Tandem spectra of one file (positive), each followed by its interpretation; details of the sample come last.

dict(title="F1", parentMz=487.2919, z="1+", mz=[319.1054, 375.1675, 431.2290], intensity=[193, 999, 131], assignment=["C17H20O4P+", "C21H28O4P+", "C25H36O4P+ (C4H8 lost)"])
ID: C29H44O4P+; most likely C29H43O4P as [M+H]+. No structure assigned. Likely class: Organic phosphoric acids and derivatives. tR 13.4 min.
Chance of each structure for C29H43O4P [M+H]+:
  CC(C)(C)c1cc2c(c(C(C)(C)C)c1)OP(=O)(O)Oc1c(cc(C(C)(C)C)cc1C(C)(C)C)C2 47%
  CC(C)(C)c1ccc2c(C(C)(C)C)c1Cc1c(C(C)(C)C)ccc(c1C(C)(C)C)OP(=O)(O)O2 4%
  COP1(=O)Oc2c(cc(C(C)(C)C)cc2C(C)(C)C)-c2cc(C(C)(C)C)cc(C(C)(C)C)c2O1 4%
  CC(C)(C)c1cc2c(c(C(C)(C)C)c1)Cc1c(cc(C(C)(C)C)cc1C(C)(C)C)OP(=O)(O)O2 4%
  none of these 41%

dict(title="F2", parentMz=504.3001, z="1+", mz=[120.9648, 145.9961, 195.0005, 341.3013, 443.2479, 461.2586, 504.2989], intensity=[35, 24, 28, 115, 138, 999, 53], assignment=["", "", "", "C21H41O3+", "C21H41NaO6P+ (C2H7NO lost)", "C21H43NaO7P+ (C2H5N lost)", "precursor"])
ID: Lipid LPE 18:0 (C23H48NO7P, [M+Na]+); chains and positions are not fixed. tR 24.6 min.

dict(title="F3", parentMz=552.2631, z="1+", mz=[103.0378, 105.0693, 119.0843, 120.9647, 145.9961, 164.0063, 170.1520, 184.0710, 222.9952, 389.2624, 411.2451, 463.2157, 509.2203, 552.2622], intensity=[116, 34, 44, 708, 33, 695, 61, 828, 43, 127, 999, 359, 362, 28], assignment=["C4H7O3+", "", "C9H11+", "", "", "C2H8NNaO4P+", "C10H20NO+", "", "C4H9NaO7P+", "C22H38NaO4+", "C24H36NaO4+", "C23H37NaO6P+ (C3H7NO2 lost)", "", "precursor"])
ID: The ion is C26H44NNaO8P+. Likely class: Glycerophospholipids. tR 17.8 min.

dict(title="F4", parentMz=316.2088, z="1+", mz=[102.0904, 115.0377, 123.1155, 128.1056, 144.0642, 184.1677, 316.2085], intensity=[663, 20, 170, 30, 17, 27, 999], assignment=["C5H12NO+", "", "C9H15+", "C7H14NO+", "", "C11H22NO+", "precursor"])
ID: C16H30NO5+; most likely C16H29NO5 as [M+H]+. No structure assigned. Likely class: Fatty Acyls. tR 4.6 min.
Chance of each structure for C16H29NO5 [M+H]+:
  COC(=O)CCC(=O)OCCN1C(C)(C)CC(O)CC1(C)C 11%
  CC1(C)CC(OC(=O)CCCC(=O)O)CC(C)(C)N1CCO (in silico) 3%
  COC(=O)CCC(=O)OC1CC(C)(C)N(CCO)C(C)(C)C1 (in silico) 3%
  none of these 83%

dict(title="F5", parentMz=605.5439, z="1+", mz=[93.0690, 95.0846, 97.1002, 107.0844, 109.1000, 111.1156, 121.0998, 123.1156, 135.1154, 137.1309, 149.1309, 247.2390, 265.2491, 605.5428], intensity=[91, 659, 383, 90, 475, 215, 270, 243, 250, 88, 139, 114, 264, 999], assignment=["C7H9+", "C7H11+", "C7H13+", "C8H11+", "C8H13+", "C8H15+", "C9H13+", "C9H15+", "C10H15+", "C10H17+", "C11H17+", "C18H31+", "C18H33O+", "precursor"])
ID: The ion is C39H73O4+. Likely class: Glycerolipids. tR 7.4 min.

dict(title="F6", parentMz=605.4026, z="1+", mz=[95.0845, 97.1002, 109.1000, 111.1158, 121.0999, 123.1155, 135.1157, 137.1307, 149.1303, 151.1465, 165.1621, 247.2402, 265.2497, 267.2654], intensity=[999, 542, 715, 435, 431, 459, 345, 263, 168, 155, 203, 259, 740, 356], assignment=["C7H11+", "C7H13+", "C8H13+", "C8H15+", "C9H13+", "C9H15+", "", "C10H17+", "C11H17+", "C11H19+", "C12H21+", "", "C18H33O+", "C18H35O+"])
ID: Formula C34H49FN8O ([M+H]+), rings plus double bonds: 14. No structure assigned. tR 15.0 min.

dict(title="F7", parentMz=605.5436, z="1+", mz=[95.0846, 97.1002, 107.0842, 109.1000, 111.1157, 121.0998, 123.1154, 135.1153, 137.1307, 149.1306, 247.2391, 265.2496, 267.2650, 605.5425], intensity=[606, 345, 75, 468, 182, 312, 268, 305, 103, 129, 113, 230, 81, 999], assignment=["C7H11+", "C7H13+", "C8H11+", "C8H13+", "C8H15+", "C9H13+", "C9H15+", "C10H15+", "C10H17+", "C11H17+", "C18H31+", "C18H33O+", "C18H35O+", "precursor"])
ID: The ion is C39H73O4+. tR 8.5 min.

dict(title="F8", parentMz=605.5436, z="1+", mz=[95.0846, 97.1002, 107.0843, 109.1000, 111.1156, 121.0998, 123.1155, 135.1152, 137.1308, 149.1306, 247.2390, 265.2492, 267.2654, 605.5430], intensity=[631, 362, 79, 477, 213, 276, 238, 264, 108, 164, 98, 240, 103, 999], assignment=["C7H11+", "C7H13+", "C8H11+", "C8H13+", "C8H15+", "C9H13+", "C9H15+", "C10H15+", "C10H17+", "C11H17+", "C18H31+", "C18H33O+", "C18H35O+", "precursor"])
ID: The ion is C39H73O4+. Likely class: Glycerolipids. tR 9.6 min.

dict(title="F9", parentMz=605.5438, z="1+", mz=[95.0845, 97.1002, 109.1001, 111.1157, 121.0997, 123.1155, 133.0845, 135.1153, 137.1307, 149.1308, 247.2391, 265.2493, 267.2654, 605.5428], intensity=[130, 67, 73, 47, 50, 45, 30, 63, 30, 28, 33, 114, 50, 999], assignment=["C7H11+", "C7H13+", "C8H13+", "C8H15+", "C9H13+", "C9H15+", "", "C10H15+", "C10H17+", "C11H17+", "C18H31+", "C18H33O+", "C18H35O+", "precursor"])
ID: C39H73O4+; most likely C39H74O5 as [M+H-H2O]+. No structure assigned. Likely class: Glycerolipids. tR 17.7 min.

dict(title="F10", parentMz=360.3590, z="1+", mz=[117.1030, 119.0581, 240.2668, 242.2739, 342.3622, 343.2664, 360.3594], intensity=[20, 413, 914, 179, 59, 34, 999], assignment=["", "", "C16H34N+", "", "", "", "precursor"])
ID: The ion is C25H46N+. Likely class: Benzene and substituted derivatives. tR 23.0 min.

dict(title="F11", parentMz=332.3275, z="1+", mz=[91.0533, 119.0843, 136.1106, 212.2347, 214.2500, 240.2657, 248.1983, 290.2445, 332.3275], intensity=[80, 999, 165, 222, 24, 57, 31, 59, 698], assignment=["C7H7+", "C9H11+", "C9H14N+", "C14H30N+", "", "C16H34N+ (C7H8 lost)", "", "", "precursor"])
ID: The ion is C23H42N+. Likely class: Benzene and substituted derivatives. tR 17.4 min.

dict(title="F12", parentMz=605.5436, z="1+", mz=[93.0691, 95.0847, 97.1003, 109.1001, 111.1157, 121.1000, 123.1156, 135.1153, 137.1309, 149.1309, 247.2393, 265.2496, 267.2654, 605.5432], intensity=[85, 657, 358, 488, 191, 298, 265, 301, 110, 126, 140, 275, 85, 999], assignment=["C7H9+", "C7H11+", "C7H13+", "C8H13+", "C8H15+", "C9H13+", "C9H15+", "C10H15+", "C10H17+", "C11H17+", "C18H31+", "C18H33O+", "C18H35O+", "precursor"])
ID: The ion is C39H73O4+. Likely class: Glycerolipids. tR 11.8 min.

dict(title="F13", parentMz=487.2918, z="1+", mz=[319.1058, 375.1678, 431.2288], intensity=[198, 999, 134], assignment=["C17H20O4P+", "C21H28O4P+", "C25H36O4P+ (C4H8 lost)"])
ID: C29H44O4P+; most likely C29H43O4P as [M+H]+. No structure assigned. Likely class: Organic phosphoric acids and derivatives. tR 17.7 min.
Chance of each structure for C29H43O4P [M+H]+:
  CC(C)(C)c1cc2c(c(C(C)(C)C)c1)OP(=O)(O)Oc1c(cc(C(C)(C)C)cc1C(C)(C)C)C2 48%
  CC(C)(C)c1ccc2c(C(C)(C)C)c1Cc1c(C(C)(C)C)ccc(c1C(C)(C)C)OP(=O)(O)O2 4%
  COP1(=O)Oc2c(cc(C(C)(C)C)cc2C(C)(C)C)-c2cc(C(C)(C)C)cc(C(C)(C)C)c2O1 4%
  CC(C)(C)c1cc2c(c(C(C)(C)C)c1)Cc1c(cc(C(C)(C)C)cc1C(C)(C)C)OP(=O)(O)O2 4%
  none of these 40%

dict(title="F14", parentMz=327.1714, z="1+", mz=[91.0534, 98.9833, 105.0325, 105.0689, 107.0481, 129.0685, 174.9903, 205.0989, 207.1145, 221.0936, 231.1142, 249.1246, 309.1605, 327.1693], intensity=[289, 603, 758, 670, 171, 306, 143, 269, 999, 354, 609, 200, 232, 568], assignment=["C7H7+", "", "C7H5O+", "C8H9+", "C7H7O+", "C10H9+", "", "C16H13+", "C16H15+", "C16H13O+", "C18H15+ (C6H8O lost)", "C18H17O+ (C6H6 lost)", "C24H21+ (H2O lost)", "precursor"])
ID: Best ion formula, uncertain: C24H23O+. tR 17.2 min.

dict(title="F15", parentMz=506.3551, z="1+", mz=[104.1061, 124.9986, 181.0240, 184.0713, 240.0967, 365.3004, 447.2701, 506.3547], intensity=[299, 28, 81, 107, 123, 11, 22, 999], assignment=["C5H14NO+", "C2H6O4P+", "C5H10O5P+", "C5H15NO4P+", "C8H19NO5P+", "", "", "precursor"])
ID: Lipid LPC O-18:2 (C26H52NO6P, [M+H]+); chains and positions are not fixed. tR 22.1 min.

dict(title="F16", parentMz=623.3096, z="1+", mz=[176.9904, 184.0714, 203.0502, 265.0054, 283.0159, 341.3015, 357.0526, 381.2938, 443.2481, 461.2589, 477.3127, 491.3281, 605.2995, 623.3085], intensity=[118, 89, 151, 418, 889, 697, 86, 83, 777, 285, 87, 43, 99, 999], assignment=["C3H7NaO5P+", "", "C6H12NaO6+", "C6H11NaO8P+", "C6H13NaO9P+", "C21H41O3+", "C9H19NaO11P+", "C21H42NaO4+", "C21H41NaO6P+", "C21H43NaO7P+", "", "", "C27H51NaO11P+ (H2O lost)", "precursor"])
ID: Lipid LPI 18:0 (C27H53O12P, [M+Na]+); chains and positions are not fixed. tR 20.0 min.

dict(title="F17", parentMz=207.1147, z="1+", mz=[91.0534, 129.0685, 178.0756, 179.0835, 207.1144], intensity=[159, 745, 68, 65, 999], assignment=["C7H7+", "C10H9+ (C6H6 lost)", "", "C14H11+ (C2H4 lost)", "precursor"])
ID: The ion is C16H15+. tR 17.6 min.

dict(title="F18", parentMz=487.2921, z="1+", mz=[135.0191, 319.1057, 375.1680, 431.1349, 431.2293], intensity=[34, 195, 999, 24, 148], assignment=["", "C17H20O4P+", "C21H28O4P+", "", "C25H36O4P+ (C4H8 lost)"])
ID: C29H44O4P+; most likely C29H43O4P as [M+H]+. No structure assigned. Likely class: Organic phosphoric acids and derivatives. tR 16.6 min.
Chance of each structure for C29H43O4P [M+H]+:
  CC(C)(C)c1cc2c(c(C(C)(C)C)c1)OP(=O)(O)Oc1c(cc(C(C)(C)C)cc1C(C)(C)C)C2 48%
  CC(C)(C)c1ccc2c(C(C)(C)C)c1Cc1c(C(C)(C)C)ccc(c1C(C)(C)C)OP(=O)(O)O2 4%
  COP1(=O)Oc2c(cc(C(C)(C)C)cc2C(C)(C)C)-c2cc(C(C)(C)C)cc(C(C)(C)C)c2O1 4%
  CC(C)(C)c1cc2c(c(C(C)(C)C)c1)Cc1c(cc(C(C)(C)C)cc1C(C)(C)C)OP(=O)(O)O2 4%
  none of these 40%

dict(title="F19", parentMz=876.7913, z="1+", mz=[95.0845, 97.1002, 109.1001, 111.1158, 121.0999, 123.1155, 135.1152, 184.0708, 239.2343, 247.2388, 265.2496, 575.4972, 577.5117, 603.5273], intensity=[129, 64, 94, 37, 59, 61, 75, 49, 52, 45, 179, 60, 999, 473], assignment=["C7H11+", "C7H13+", "C8H13+", "", "C9H13+", "C9H15+", "C10H15+", "", "C16H31O+", "C18H31+", "C18H33O+", "C37H67O4+", "C37H69O4+", "C39H71O4+"])
ID: Level 3: TG 52:2 | C55H102O6 | [M+NH4]+. tR 3.0 min.

dict(title="F20", parentMz=487.2920, z="1+", mz=[319.1057, 375.1680, 431.2293], intensity=[203, 999, 142], assignment=["C17H20O4P+", "C21H28O4P+", "C25H36O4P+ (C4H8 lost)"])
ID: C29H44O4P+; most likely C29H43O4P as [M+H]+. No structure assigned. Likely class: Organic phosphoric acids and derivatives. tR 14.4 min.
Chance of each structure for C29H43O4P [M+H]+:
  CC(C)(C)c1cc2c(c(C(C)(C)C)c1)OP(=O)(O)Oc1c(cc(C(C)(C)C)cc1C(C)(C)C)C2 48%
  CC(C)(C)c1ccc2c(C(C)(C)C)c1Cc1c(C(C)(C)C)ccc(c1C(C)(C)C)OP(=O)(O)O2 4%
  COP1(=O)Oc2c(cc(C(C)(C)C)cc2C(C)(C)C)-c2cc(C(C)(C)C)cc(C(C)(C)C)c2O1 4%
  CC(C)(C)c1cc2c(c(C(C)(C)C)c1)Cc1c(cc(C(C)(C)C)cc1C(C)(C)C)OP(=O)(O)O2 4%
  none of these 40%

dict(title="F21", parentMz=487.2917, z="1+", mz=[319.1057, 375.1680, 431.2294], intensity=[199, 999, 133], assignment=["C17H20O4P+", "C21H28O4P+", "C25H36O4P+ (C4H8 lost)"])
ID: C29H44O4P+; most likely C29H43O4P as [M+H]+. No structure assigned. tR 15.5 min.
Chance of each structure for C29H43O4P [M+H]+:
  CC(C)(C)c1cc2c(c(C(C)(C)C)c1)OP(=O)(O)Oc1c(cc(C(C)(C)C)cc1C(C)(C)C)C2 48%
  CC(C)(C)c1ccc2c(C(C)(C)C)c1Cc1c(C(C)(C)C)ccc(c1C(C)(C)C)OP(=O)(O)O2 4%
  COP1(=O)Oc2c(cc(C(C)(C)C)cc2C(C)(C)C)-c2cc(C(C)(C)C)cc(C(C)(C)C)c2O1 4%
  CC(C)(C)c1cc2c(c(C(C)(C)C)c1)Cc1c(cc(C(C)(C)C)cc1C(C)(C)C)OP(=O)(O)O2 4%
  none of these 40%

dict(title="F22", parentMz=605.5441, z="1+", mz=[93.0689, 95.0846, 97.1002, 107.0842, 109.1000, 111.1157, 121.0998, 123.1155, 135.1152, 137.1306, 149.1306, 247.2393, 265.2493, 605.5430], intensity=[93, 678, 320, 110, 440, 209, 275, 253, 325, 111, 113, 135, 267, 999], assignment=["C7H9+", "C7H11+", "C7H13+", "C8H11+", "C8H13+", "C8H15+", "C9H13+", "C9H15+", "C10H15+", "C10H17+", "C11H17+", "C18H31+", "C18H33O+", "precursor"])
ID: The ion is C39H73O4+. tR 10.7 min.

dict(title="F23", parentMz=292.1515, z="1+", mz=[124.0744, 133.0632, 142.0843, 227.9230, 261.0380, 262.0705, 292.1502], intensity=[999, 26, 54, 26, 28, 48, 222], assignment=["C7H10NO+", "", "C7H12NO2+", "", "", "", "precursor"])
ID: Best ion formula, uncertain: C16H22NO4+. tR 5.0 min.

dict(title="F24", parentMz=297.1610, z="1+", mz=[91.0534, 105.0690, 117.0689, 129.0687, 141.0686, 167.0839, 181.0993, 193.0991, 205.0989, 219.1145, 297.1612], intensity=[999, 35, 36, 153, 40, 120, 288, 467, 579, 438, 115], assignment=["C7H7+", "", "", "C10H9+", "C11H9+", "C13H11+", "C14H13+", "C15H13+", "C16H13+ (C7H8 lost)", "C17H15+ (C6H6 lost)", "precursor"])
ID: The ion is C23H21+. tR 15.1 min.

dict(title="F25", parentMz=340.2814, z="1+", mz=[95.0846, 97.1002, 109.1000, 114.0538, 121.0998, 123.1154, 135.1152, 140.0686, 211.2026, 247.2394, 308.2550, 310.2701, 322.2704, 340.2825], intensity=[330, 140, 274, 173, 262, 220, 249, 139, 365, 199, 792, 273, 999, 219], assignment=["C7H11+", "C7H13+", "C8H13+", "C5H8NO2+", "C9H13+", "C9H15+", "C10H15+", "C7H10NO2+", "C14H27O+", "C18H31+ (C2H7NO3 lost)", "C19H34NO2+ (CH4O lost)", "C19H36NO2+ (CH2O lost)", "C20H36NO2+ (H2O lost)", "precursor"])
ID: The ion is C20H38NO3+. tR 22.8 min.

dict(title="F26", parentMz=332.3280, z="1+", mz=[119.0844, 212.2348, 214.2504, 290.2446, 332.3277], intensity=[772, 189, 29, 63, 999], assignment=["C9H11+", "C14H30N+", "", "", "precursor"])
ID: The ion is C23H42N+. Likely class: Benzene and substituted derivatives. tR 18.4 min.

dict(title="F27", parentMz=605.5433, z="1+", mz=[93.0691, 95.0846, 97.1002, 107.0844, 109.1000, 111.1158, 121.0998, 123.1155, 135.1152, 137.1308, 149.1305, 247.2385, 265.2496, 605.5425], intensity=[77, 619, 310, 77, 418, 211, 264, 217, 271, 77, 119, 88, 218, 999], assignment=["C7H9+", "C7H11+", "C7H13+", "C8H11+", "C8H13+", "C8H15+", "C9H13+", "C9H15+", "C10H15+", "C10H17+", "C11H17+", "C18H31+", "C18H33O+", "precursor"])
ID: The ion is C39H73O4+. Likely class: Glycerolipids. tR 6.3 min.

dict(title="F28", parentMz=272.2557, z="1+", mz=[62.0598, 216.1597, 240.1379, 255.2527], intensity=[122, 28, 24, 999], assignment=["C2H8NO+", "", "", ""])
ID: The ion is C16H34NO2+. tR 18.1 min.

dict(title="F29", parentMz=357.2968, z="1+", mz=[106.8815, 115.0378, 123.0517, 128.9519, 133.0479, 187.2101, 243.0931, 244.0194, 262.3052, 268.9924, 285.0077, 287.0037, 288.0038, 348.9184], intensity=[37, 999, 44, 111, 68, 34, 87, 36, 41, 62, 110, 430, 58, 37], assignment=["", "C5H7O3+", "", "", "C5H9O4+", "", "", "", "", "", "", "", "", ""])
ID: C21H41O4+; most likely C21H40O4 as [M+H]+. No structure assigned. Likely class: Fatty Acyls. tR 3.4 min.

dict(title="F30", parentMz=466.3242, z="1+", mz=[104.1059, 124.9984, 166.0607, 181.0238, 184.0711, 240.0965, 466.3232], intensity=[999, 233, 41, 359, 653, 387, 823], assignment=["C5H14NO+", "C2H6O4P+", "C5H13NO3P+", "C5H10O5P+", "C5H15NO4P+", "C8H19NO5P+", "precursor"])
ID: C23H49NO6P+; most likely C23H48NO6P as [M+H]+. No structure assigned. Likely class: Glycerophospholipids. tR 17.9 min.

dict(title="F31", parentMz=313.1405, z="1+", mz=[91.0534, 95.0846, 105.0325, 107.0479, 109.0998, 111.0430, 129.0530, 149.0218, 183.0992, 193.0982, 207.1141, 217.0975, 255.8863, 271.1639], intensity=[999, 176, 603, 164, 165, 585, 481, 576, 522, 293, 196, 184, 732, 235], assignment=["C7H7+", "C7H11+", "C7H5O+", "C7H7O+", "C8H13+", "C6H7O2+", "C6H9O3+", "C8H5O3+", "C10H15O3+", "C15H13+", "C16H15+", "", "", ""])
ID: C19H21O4+; most likely C19H20O4 as [M+H]+. No structure assigned. tR 11.7 min.

dict(title="F32", parentMz=605.5429, z="1+", mz=[93.0692, 95.0845, 97.1002, 109.1000, 111.1156, 121.0998, 123.1156, 135.1151, 137.1311, 149.1310, 247.2387, 265.2497, 267.2646, 605.5421], intensity=[63, 404, 253, 336, 155, 158, 136, 225, 92, 65, 84, 217, 59, 999], assignment=["C7H9+", "C7H11+", "C7H13+", "C8H13+", "C8H15+", "C9H13+", "C9H15+", "C10H15+", "C10H17+", "C11H17+", "C18H31+", "C18H33O+", "C18H35O+", "precursor"])
ID: C39H73O4+; most likely C39H74O5 as [M+H-H2O]+. No structure assigned. Likely class: Glycerolipids. tR 5.1 min.

dict(title="F33", parentMz=419.3114, z="1+", mz=[91.0527, 117.0685, 123.1158, 135.0793, 149.0215, 210.0959, 259.3133, 265.9449, 269.0114, 293.9741, 303.3336, 332.2124, 393.3938], intensity=[102, 694, 91, 85, 999, 138, 74, 67, 56, 50, 77, 62, 66], assignment=["C7H7+", "C9H9+", "C9H15+", "C9H11O+", "C8H5O3+", "", "", "", "", "", "", "", ""])
ID: C26H43O4+; most likely C26H42O4 as [M+H]+. No structure assigned. tR 25.6 min.

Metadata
Source: Homo sapiens
Instrument: LTQ Orbitrap Velos
Method: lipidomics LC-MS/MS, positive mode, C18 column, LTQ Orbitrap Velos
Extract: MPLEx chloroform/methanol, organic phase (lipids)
Material: cultured lung cells, lipid extract
Treatment: pandemic H1N1 influenza virus (Cal04)
Time: 12 h
Strain: Calu-3
Study: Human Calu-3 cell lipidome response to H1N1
